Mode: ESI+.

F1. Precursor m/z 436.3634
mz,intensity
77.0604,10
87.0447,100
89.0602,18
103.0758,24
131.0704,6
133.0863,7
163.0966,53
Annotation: Tentative composition C23H50NO6+. Eluted at 11.4 min.
Peak assignments: 163.0966 C7H15O4+; 131.0704 C6H11O3+; 103.0758 C5H11O2+; 87.0447 C4H7O2+; 77.0604 C3H9O2+

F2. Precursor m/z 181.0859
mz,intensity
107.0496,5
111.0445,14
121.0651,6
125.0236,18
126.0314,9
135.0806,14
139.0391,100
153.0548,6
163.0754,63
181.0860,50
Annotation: Likely formula C10H12O3 ([M+H]+, ion C10H13O3+). Eluted at 8.9 min.
Peak assignments: 181.0860 C10H13O3+ precursor; 163.0754 C10H11O2+ loss of H2O; 153.0548 C8H9O3+ loss of C2H4; 139.0391 C7H7O3+ loss of C3H6; 135.0806 C9H11O+ loss of CH2O2; 125.0236 C6H5O3+ loss of C4H8; 121.0651 C8H9O+ loss of C2H4O2; 111.0445 C6H7O2+ loss of C4H6O; 107.0496 C7H7O+ loss of C3H6O2

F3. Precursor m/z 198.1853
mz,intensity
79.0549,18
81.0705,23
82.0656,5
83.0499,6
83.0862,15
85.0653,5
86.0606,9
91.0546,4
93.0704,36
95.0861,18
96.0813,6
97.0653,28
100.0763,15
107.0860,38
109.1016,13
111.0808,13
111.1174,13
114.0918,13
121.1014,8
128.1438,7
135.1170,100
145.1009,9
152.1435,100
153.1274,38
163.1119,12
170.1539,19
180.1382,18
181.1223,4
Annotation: Likely formula C12H23NO ([M+H]+, ion C12H24NO+). Eluted at 7.4 min.
Peak assignments: 170.1539 C10H20NO+ loss of C2H4; 153.1274 C10H17O+ loss of C2H7N; 152.1435 C10H18N+ loss of C2H6O; 135.1170 C10H15+ loss of C2H9NO; 128.1438 C8H18N+ loss of C4H6O; 121.1014 C9H13+ loss of C3H11NO; 114.0918 C6H12NO+ loss of C6H12; 111.1174 C8H15+ loss of C4H9NO; 111.0808 C7H11O+ loss of C5H13N; 109.1016 C8H13+ loss of C4H11NO; 107.0860 C8H11+ loss of C4H13NO; 100.0763 C5H10NO+ loss of C7H14; 97.0653 C6H9O+; 96.0813 C6H10N+; 95.0861 C7H11+; 93.0704 C7H9+; 91.0546 C7H7+; 86.0606 C4H8NO+; 85.0653 C5H9O+; 83.0862 C6H11+; 83.0499 C5H7O+; 82.0656 C5H8N+; 81.0705 C6H9+; 79.0549 C6H7+

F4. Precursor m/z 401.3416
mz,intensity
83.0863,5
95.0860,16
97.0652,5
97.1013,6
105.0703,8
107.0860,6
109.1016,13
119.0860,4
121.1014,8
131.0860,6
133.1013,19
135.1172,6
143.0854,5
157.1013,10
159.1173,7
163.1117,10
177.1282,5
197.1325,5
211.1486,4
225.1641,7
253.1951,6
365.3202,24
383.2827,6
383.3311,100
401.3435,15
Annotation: Composition C27H45O2+; not identified further. Likely class: Steroids and steroid derivatives. Eluted at 11.7 min.
Peak assignments: 401.3435 C27H45O2+ precursor; 383.3311 C27H43O+ loss of H2O; 211.1486 C16H19+; 197.1325 C15H17+; 177.1282 C12H17O+; 163.1117 C11H15O+; 159.1173 C12H15+; 157.1013 C12H13+; 143.0854 C11H11+; 135.1172 C10H15+; 133.1013 C10H13+; 131.0860 C10H11+; 121.1014 C9H13+; 119.0860 C9H11+; 109.1016 C8H13+; 107.0860 C8H11+; 105.0703 C8H9+; 97.1013 C7H13+; 97.0652 C6H9O+; 95.0860 C7H11+; 83.0863 C6H11+

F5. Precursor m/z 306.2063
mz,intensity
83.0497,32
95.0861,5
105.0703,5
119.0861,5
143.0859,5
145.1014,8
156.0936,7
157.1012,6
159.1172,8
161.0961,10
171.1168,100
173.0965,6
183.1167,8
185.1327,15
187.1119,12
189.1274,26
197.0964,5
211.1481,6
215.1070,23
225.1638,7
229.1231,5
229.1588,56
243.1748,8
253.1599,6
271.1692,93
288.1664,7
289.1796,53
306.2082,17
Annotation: Likely formula C18H24O3 ([M+NH4]+, ion C18H28NO3+). Eluted at 9.4 min.
Peak assignments: 306.2082 C18H28NO3+ precursor; 253.1599 C18H21O+ loss of 2 H2O + NH3; 243.1748 C17H23O+ loss of CH5NO2; 229.1588 C16H21O+ loss of C2H7NO2; 229.1231 C15H17O2+ loss of C3H11NO; 225.1638 C17H21+ loss of CH7NO3; 211.1481 C16H19+ loss of C2H9NO3; 189.1274 C13H17O+; 187.1119 C13H15O+; 185.1327 C14H17+; 171.1168 C13H15+; 161.0961 C11H13O+; 159.1172 C12H15+; 157.1012 C12H13+; 143.0859 C11H11+; 119.0861 C9H11+; 105.0703 C8H9+; 95.0861 C7H11+; 83.0497 C5H7O+

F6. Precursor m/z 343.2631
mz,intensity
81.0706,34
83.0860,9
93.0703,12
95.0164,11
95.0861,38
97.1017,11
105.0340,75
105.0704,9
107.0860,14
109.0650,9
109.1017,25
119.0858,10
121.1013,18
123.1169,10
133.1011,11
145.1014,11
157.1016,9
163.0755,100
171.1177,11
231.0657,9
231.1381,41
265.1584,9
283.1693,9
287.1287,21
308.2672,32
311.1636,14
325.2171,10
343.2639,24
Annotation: Composition C23H35O2+; not identified further. Eluted at 10.5 min.
Peak assignments: 343.2639 C23H35O2+ precursor; 231.1381 C15H19O2+; 171.1177 C13H15+; 163.0755 C10H11O2+; 157.1016 C12H13+; 133.1011 C10H13+; 123.1169 C9H15+; 121.1013 C9H13+; 119.0858 C9H11+; 109.1017 C8H13+; 109.0650 C7H9O+; 107.0860 C8H11+; 105.0704 C8H9+; 105.0340 C7H5O+; 97.1017 C7H13+; 95.0861 C7H11+; 93.0703 C7H9+; 83.0860 C6H11+; 81.0706 C6H9+

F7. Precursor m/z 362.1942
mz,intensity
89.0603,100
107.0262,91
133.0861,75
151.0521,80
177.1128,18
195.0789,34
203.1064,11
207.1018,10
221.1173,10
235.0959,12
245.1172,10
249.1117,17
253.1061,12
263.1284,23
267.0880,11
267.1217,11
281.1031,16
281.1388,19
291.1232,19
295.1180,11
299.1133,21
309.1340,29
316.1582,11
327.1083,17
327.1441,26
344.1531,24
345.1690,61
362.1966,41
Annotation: Composition C14H33ClNO7+; not identified further. Eluted at 4.8 min.
Peak assignments: 362.1966 C14H33ClNO7+ precursor; 345.1690 C14H30ClO7+ loss of NH3; 195.0789 C8H16ClO3+; 177.1128 C8H17O4+; 151.0521 C6H12ClO2+; 133.0861 C6H13O3+; 107.0262 C4H8ClO+; 89.0603 C4H9O2+

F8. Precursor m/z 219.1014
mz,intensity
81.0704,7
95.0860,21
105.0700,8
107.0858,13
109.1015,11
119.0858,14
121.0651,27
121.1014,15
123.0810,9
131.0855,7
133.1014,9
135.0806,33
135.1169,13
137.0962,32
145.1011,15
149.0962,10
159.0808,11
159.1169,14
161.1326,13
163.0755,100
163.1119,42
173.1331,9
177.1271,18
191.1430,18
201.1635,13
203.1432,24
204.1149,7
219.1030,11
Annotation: Composition C13H15O3+; not identified further. Eluted at 10.4 min.
Peak assignments: 219.1030 C13H15O3+ precursor; 163.1119 C11H15O+ loss of C2O2; 163.0755 C10H11O2+ loss of C3H4O; 159.0808 C11H11O+ loss of C2H4O2; 149.0962 C10H13O+ loss of C3H2O2; 137.0962 C9H13O+ loss of C4H2O2; 135.1169 C10H15+ loss of C3O3; 135.0806 C9H11O+ loss of C4H4O2; 133.1014 C10H13+ loss of C3H2O3; 131.0855 C10H11+ loss of C3H4O3; 123.0810 C8H11O+ loss of C5H4O2; 121.1014 C9H13+ loss of C4H2O3; 121.0651 C8H9O+ loss of C5H6O2; 119.0858 C9H11+; 107.0858 C8H11+; 105.0700 C8H9+; 95.0860 C7H11+; 81.0704 C6H9+

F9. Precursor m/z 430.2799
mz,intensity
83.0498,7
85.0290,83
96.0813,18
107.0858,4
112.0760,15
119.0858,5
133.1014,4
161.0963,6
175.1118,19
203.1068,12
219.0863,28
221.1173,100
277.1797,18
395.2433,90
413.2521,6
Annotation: Composition C22H40NO7+; not identified further. Eluted at 8.7 min.
Peak assignments: 395.2433 C22H35O6+ loss of H2O + NH3; 221.1173 C13H17O3+; 219.0863 C9H15O6+; 203.1068 C13H15O2+; 175.1118 C12H15O+; 161.0963 C11H13O+; 133.1014 C10H13+; 119.0858 C9H11+; 107.0858 C8H11+; 85.0290 C4H5O2+; 83.0498 C5H7O+

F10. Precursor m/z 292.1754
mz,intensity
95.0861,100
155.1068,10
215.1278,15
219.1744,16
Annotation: Likely formula C13H22O6 ([M+NH4]+, ion C13H26NO6+). Likely class: Carboxylic acids and derivatives. Eluted at 7.9 min.
Peak assignments: 215.1278 C11H19O4+ loss of C2H7NO2; 155.1068 C9H15O2+; 95.0861 C7H11+

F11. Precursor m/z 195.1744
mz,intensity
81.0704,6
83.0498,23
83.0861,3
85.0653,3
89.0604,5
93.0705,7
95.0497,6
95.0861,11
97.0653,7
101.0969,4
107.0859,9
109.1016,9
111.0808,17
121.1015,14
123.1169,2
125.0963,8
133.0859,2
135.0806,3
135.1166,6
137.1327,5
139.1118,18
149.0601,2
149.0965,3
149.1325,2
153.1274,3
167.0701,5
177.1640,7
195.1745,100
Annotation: Likely formula C13H22O ([M+H]+, ion C13H23O+). Eluted at 10.2 min.
Peak assignments: 195.1745 C13H23O+ precursor; 177.1640 C13H21+ loss of H2O; 153.1274 C10H17O+ loss of C3H6; 149.1325 C11H17+ loss of C2H6O; 139.1118 C9H15O+ loss of C4H8; 137.1327 C10H17+ loss of C3H6O; 135.1166 C10H15+ loss of C3H8O; 125.0963 C8H13O+ loss of C5H10; 123.1169 C9H15+ loss of C4H8O; 121.1015 C9H13+ loss of C4H10O; 111.0808 C7H11O+ loss of C6H12; 109.1016 C8H13+ loss of C5H10O; 107.0859 C8H11+ loss of C5H12O; 101.0969 C6H13O+ loss of C7H10; 97.0653 C6H9O+ loss of C7H14; 95.0861 C7H11+; 95.0497 C6H7O+; 93.0705 C7H9+; 85.0653 C5H9O+; 83.0861 C6H11+; 83.0498 C5H7O+; 81.0704 C6H9+

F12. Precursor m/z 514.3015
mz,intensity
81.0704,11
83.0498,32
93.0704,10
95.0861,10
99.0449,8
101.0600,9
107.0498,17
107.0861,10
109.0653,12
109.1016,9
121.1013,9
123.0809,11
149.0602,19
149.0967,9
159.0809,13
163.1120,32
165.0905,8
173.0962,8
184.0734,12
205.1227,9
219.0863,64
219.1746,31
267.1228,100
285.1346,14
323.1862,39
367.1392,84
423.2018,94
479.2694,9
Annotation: Likely formula C26H40O9 ([M+NH4]+, ion C26H44NO9+). Eluted at 9.5 min.
Peak assignments: 323.1862 C18H27O5+; 285.1346 C14H21O6+; 267.1228 C14H19O5+; 219.1746 C15H23O+; 219.0863 C9H15O6+; 205.1227 C13H17O2+; 184.0734 C9H12O4+•; 163.1120 C11H15O+; 159.0809 C11H11O+; 149.0967 C10H13O+; 149.0602 C9H9O2+; 123.0809 C8H11O+; 121.1013 C9H13+; 109.1016 C8H13+; 109.0653 C7H9O+; 107.0861 C8H11+; 107.0498 C7H7O+; 101.0600 C5H9O2+; 99.0449 C5H7O2+; 95.0861 C7H11+; 93.0704 C7H9+; 83.0498 C5H7O+; 81.0704 C6H9+
Ranked candidates for C26H40O9 [M+NH4]+: CC(C)(C)c1cc(CCC(=O)OCC(CO)(CO)COC(=O)CCC(=O)O)cc(C(C)(C)C)c1O (in silico), p=17%; other, p=83%

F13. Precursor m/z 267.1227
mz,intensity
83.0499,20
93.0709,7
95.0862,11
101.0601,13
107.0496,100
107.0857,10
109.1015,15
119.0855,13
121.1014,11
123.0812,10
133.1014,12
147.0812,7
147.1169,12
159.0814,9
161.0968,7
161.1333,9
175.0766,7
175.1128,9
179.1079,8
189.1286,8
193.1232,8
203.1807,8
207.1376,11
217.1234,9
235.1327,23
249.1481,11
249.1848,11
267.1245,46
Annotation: Composition C14H19O5+; not identified further. Eluted at 9.3 min.
Peak assignments: 267.1245 C14H19O5+ precursor; 193.1232 C12H17O2+ loss of C2H2O3; 189.1286 C13H17O+ loss of CH2O4; 179.1079 C11H15O2+ loss of C3H4O3; 175.1128 C12H15O+ loss of C2H4O4; 175.0766 C11H11O2+ loss of C3H8O3; 161.1333 C12H17+; 161.0968 C11H13O+; 159.0814 C11H11O+; 147.1169 C11H15+; 147.0812 C10H11O+; 133.1014 C10H13+; 123.0812 C8H11O+; 121.1014 C9H13+; 119.0855 C9H11+; 109.1015 C8H13+; 107.0857 C8H11+; 107.0496 C7H7O+; 101.0601 C5H9O2+; 95.0862 C7H11+; 93.0709 C7H9+; 83.0499 C5H7O+

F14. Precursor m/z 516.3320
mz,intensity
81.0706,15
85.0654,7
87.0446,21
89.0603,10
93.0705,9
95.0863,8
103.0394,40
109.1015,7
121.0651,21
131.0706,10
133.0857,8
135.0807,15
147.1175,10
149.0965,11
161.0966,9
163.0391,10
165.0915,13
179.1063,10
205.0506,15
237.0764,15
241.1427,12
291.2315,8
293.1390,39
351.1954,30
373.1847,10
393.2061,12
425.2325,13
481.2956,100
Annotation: Likely formula C30H42O6 ([M+NH4]+, ion C30H46NO6+). Likely class: Benzene and substituted derivatives. Eluted at 10.6 min.
Peak assignments: 481.2956 C30H41O5+ loss of H2O + NH3; 293.1390 C16H21O5+; 237.0764 C12H13O5+; 205.0506 C11H9O4+; 165.0915 C10H13O2+; 163.0391 C9H7O3+; 161.0966 C11H13O+; 149.0965 C10H13O+; 147.1175 C11H15+; 135.0807 C9H11O+; 131.0706 C6H11O3+; 121.0651 C8H9O+; 109.1015 C8H13+; 103.0394 C4H7O3+; 95.0863 C7H11+; 93.0705 C7H9+; 87.0446 C4H7O2+; 85.0654 C5H9O+; 81.0706 C6H9+

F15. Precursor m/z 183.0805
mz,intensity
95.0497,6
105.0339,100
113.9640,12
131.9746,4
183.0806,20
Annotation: Composition C13H11O+; not identified further. Likely class: Benzene and substituted derivatives. Eluted at 9.6 min.
Peak assignments: 183.0806 C13H11O+ precursor; 105.0339 C7H5O+ loss of C6H6; 95.0497 C6H7O+ loss of C7H4

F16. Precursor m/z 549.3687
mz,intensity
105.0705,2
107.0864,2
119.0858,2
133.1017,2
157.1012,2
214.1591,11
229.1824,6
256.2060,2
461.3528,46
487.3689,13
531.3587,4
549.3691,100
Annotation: Level 4: C27H45FN8O3 | [M+H]+. Eluted at 8.6 min.
Peak assignments: 549.3691 C27H46FN8O3+ precursor; 531.3587 C27H44FN8O2+ loss of H2O; 487.3689 C26H44FN8+ loss of CH2O3; 461.3528 C24H42FN8+ loss of C3H4O3; 256.2060 C18H26N+; 229.1824 C11H22FN4+; 214.1591 C15H20N+; 157.1012 C12H13+; 133.1017 C10H13+; 119.0858 C9H11+

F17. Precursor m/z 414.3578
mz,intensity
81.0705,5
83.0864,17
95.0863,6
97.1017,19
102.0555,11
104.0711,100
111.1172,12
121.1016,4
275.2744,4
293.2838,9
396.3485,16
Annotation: Composition C24H48NO4+; not identified further. Likely class: Carboxylic acids and derivatives. Eluted at 11.1 min.
Peak assignments: 396.3485 C24H46NO3+ loss of H2O; 121.1016 C9H13+; 111.1172 C8H15+; 104.0711 C4H10NO2+; 102.0555 C4H8NO2+; 97.1017 C7H13+; 95.0863 C7H11+; 83.0864 C6H11+; 81.0705 C6H9+

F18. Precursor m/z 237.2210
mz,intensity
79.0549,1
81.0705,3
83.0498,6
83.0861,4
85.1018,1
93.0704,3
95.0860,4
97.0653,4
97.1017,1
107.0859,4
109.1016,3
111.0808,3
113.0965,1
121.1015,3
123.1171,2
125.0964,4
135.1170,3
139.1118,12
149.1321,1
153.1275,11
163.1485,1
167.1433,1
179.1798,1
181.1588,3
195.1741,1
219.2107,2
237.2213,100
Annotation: Composition C16H29O+; not identified further. Eluted at 11.0 min.
Peak assignments: 237.2213 C16H29O+ precursor; 219.2107 C16H27+ loss of H2O; 181.1588 C12H21O+ loss of C4H8; 179.1798 C13H23+ loss of C3H6O; 167.1433 C11H19O+ loss of C5H10; 163.1485 C12H19+ loss of C4H10O; 153.1275 C10H17O+ loss of C6H12; 149.1321 C11H17+ loss of C5H12O; 139.1118 C9H15O+ loss of C7H14; 135.1170 C10H15+; 125.0964 C8H13O+; 123.1171 C9H15+; 121.1015 C9H13+; 113.0965 C7H13O+; 111.0808 C7H11O+; 109.1016 C8H13+; 107.0859 C8H11+; 97.1017 C7H13+; 97.0653 C6H9O+; 95.0860 C7H11+; 93.0704 C7H9+; 85.1018 C6H13+; 83.0861 C6H11+; 83.0498 C5H7O+; 81.0705 C6H9+; 79.0549 C6H7+

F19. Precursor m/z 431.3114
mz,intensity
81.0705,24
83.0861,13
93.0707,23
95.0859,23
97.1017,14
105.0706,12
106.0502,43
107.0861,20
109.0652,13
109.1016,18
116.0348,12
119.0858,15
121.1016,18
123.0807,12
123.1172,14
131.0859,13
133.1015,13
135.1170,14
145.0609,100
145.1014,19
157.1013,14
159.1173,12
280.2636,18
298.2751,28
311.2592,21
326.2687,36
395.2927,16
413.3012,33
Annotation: Likely formula C22H42N2O6 ([M+H]+, ion C22H43N2O6+). Likely class: Carboxylic acids and derivatives. Eluted at 10.3 min.
Peak assignments: 413.3012 C22H41N2O5+ loss of H2O; 395.2927 C22H39N2O4+ loss of 2 H2O; 311.2592 C19H35O3+; 298.2751 C18H36NO2+; 280.2636 C18H34NO+; 159.1173 C12H15+; 157.1013 C12H13+; 145.0609 C5H9N2O3+; 135.1170 C10H15+; 133.1015 C10H13+; 131.0859 C10H11+; 123.1172 C9H15+; 123.0807 C8H11O+; 121.1016 C9H13+; 119.0858 C9H11+; 116.0348 C4H6NO3+; 109.1016 C8H13+; 109.0652 C7H9O+; 107.0861 C8H11+; 106.0502 C3H8NO3+; 105.0706 C8H9+; 97.1017 C7H13+; 95.0859 C7H11+; 93.0707 C7H9+; 83.0861 C6H11+; 81.0705 C6H9+

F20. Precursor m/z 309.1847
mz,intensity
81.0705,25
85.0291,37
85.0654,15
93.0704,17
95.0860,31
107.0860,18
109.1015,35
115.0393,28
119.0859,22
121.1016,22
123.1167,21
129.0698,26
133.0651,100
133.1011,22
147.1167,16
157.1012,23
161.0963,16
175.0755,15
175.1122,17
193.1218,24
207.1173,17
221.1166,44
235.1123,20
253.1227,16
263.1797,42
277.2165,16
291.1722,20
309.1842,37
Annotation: Composition C21H25O2+; not identified further. Eluted at 10.7 min.
Peak assignments: 309.1842 C21H25O2+ precursor; 263.1797 C20H23+ loss of CH2O2; 253.1227 C17H17O2+ loss of C4H8; 235.1123 C17H15O+ loss of C4H10O; 207.1173 C16H15+; 175.1122 C12H15O+; 175.0755 C11H11O2+; 161.0963 C11H13O+; 157.1012 C12H13+; 147.1167 C11H15+; 133.1011 C10H13+; 133.0651 C9H9O+; 129.0698 C10H9+; 123.1167 C9H15+; 121.1016 C9H13+; 119.0859 C9H11+; 109.1015 C8H13+; 107.0860 C8H11+; 95.0860 C7H11+; 93.0704 C7H9+; 85.0654 C5H9O+; 85.0291 C4H5O2+; 81.0705 C6H9+

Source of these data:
Source given for the study: environmental samples
Acquired on: Q Exactive
Preparation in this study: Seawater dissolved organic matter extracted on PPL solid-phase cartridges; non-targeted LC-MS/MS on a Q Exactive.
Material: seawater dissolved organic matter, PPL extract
Extract: PPL solid-phase extraction
Setting: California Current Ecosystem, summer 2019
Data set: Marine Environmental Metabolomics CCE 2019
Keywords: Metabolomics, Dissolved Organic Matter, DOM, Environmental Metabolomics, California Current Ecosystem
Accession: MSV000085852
